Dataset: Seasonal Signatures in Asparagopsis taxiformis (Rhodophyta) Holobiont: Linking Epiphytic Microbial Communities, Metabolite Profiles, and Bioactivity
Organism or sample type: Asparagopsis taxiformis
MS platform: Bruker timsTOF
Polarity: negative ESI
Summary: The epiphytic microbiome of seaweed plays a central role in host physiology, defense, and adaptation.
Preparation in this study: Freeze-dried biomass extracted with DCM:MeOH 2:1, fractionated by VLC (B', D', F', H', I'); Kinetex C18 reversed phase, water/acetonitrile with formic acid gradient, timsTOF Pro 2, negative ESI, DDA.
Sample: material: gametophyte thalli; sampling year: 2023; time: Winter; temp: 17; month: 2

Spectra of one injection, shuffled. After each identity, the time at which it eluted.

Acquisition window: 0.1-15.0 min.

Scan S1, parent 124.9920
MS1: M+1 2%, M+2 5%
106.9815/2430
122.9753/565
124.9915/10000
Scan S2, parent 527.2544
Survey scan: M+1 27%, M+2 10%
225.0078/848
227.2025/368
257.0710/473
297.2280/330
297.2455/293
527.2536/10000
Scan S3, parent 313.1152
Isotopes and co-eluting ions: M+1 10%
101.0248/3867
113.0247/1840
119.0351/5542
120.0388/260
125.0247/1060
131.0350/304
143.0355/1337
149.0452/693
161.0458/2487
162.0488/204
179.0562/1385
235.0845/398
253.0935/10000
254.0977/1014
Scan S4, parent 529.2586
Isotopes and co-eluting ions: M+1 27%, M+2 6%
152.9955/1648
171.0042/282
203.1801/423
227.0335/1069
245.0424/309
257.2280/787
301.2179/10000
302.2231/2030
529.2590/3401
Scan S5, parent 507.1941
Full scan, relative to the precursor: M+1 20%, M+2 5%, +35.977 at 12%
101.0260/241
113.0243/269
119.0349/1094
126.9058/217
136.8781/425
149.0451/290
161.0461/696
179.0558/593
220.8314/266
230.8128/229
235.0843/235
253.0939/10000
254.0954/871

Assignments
S1 (124.9920): C2H5O4S-; most likely C2H6O4S as [M-H]-. No structure assigned. (p = 0.98). Elutes at 0.5 min.
Chance of each structure for C2H6O4S [M-H]-: Isethionic acid, O=S(=O)(O)CCO (50%); 1-hydroxyethane-1-sulfonic acid, CC(O)S(=O)(=O)O (5%); something else (45%)
S2 (527.2544): [M-H]- of SQMG 14:0, C23H44O11S. Elutes at 6.6 min.
S3 (313.1152): C11H21O10-; most likely C9H18O8 as [M+CH3COO]-. No structure assigned. Elutes at 0.4 min.
Chance of each structure for C9H18O8 [M+CH3COO]-: 3-(2,3-dihydroxypropoxy)-6-(hydroxymethyl)oxane-2,4,5-triol, OCC(O)COC1C(O)OC(CO)C(O)C1O (19%); OCC(O)COC1OC(CO)C(O)C(O)C1O (12%); 2-(alpha-galactosyl)glycerol, OCC(CO)OC1OC(CO)C(O)C(O)C1O (9%); 6-(2,3-dihydroxypropoxymethyl)oxane-2,3,4,5-tetrol, OCC(O)COCC1OC(O)C(O)C(O)C1O (3%); something else (57%)
S4 (529.2586): Level 3: LPG 20:5 | C26H43O9P | [M-H]-. Elutes at 6.8 min.
S5 (507.1941): Fragment formulas: 253.0939 C9H17O8-, 179.0558 C6H11O6-, 161.0461 C6H9O5-, 119.0349 C4H7O4-. Ion formula C18H35O16-; adduct and structure open. (p = 0.98). Elutes at 0.5 min.
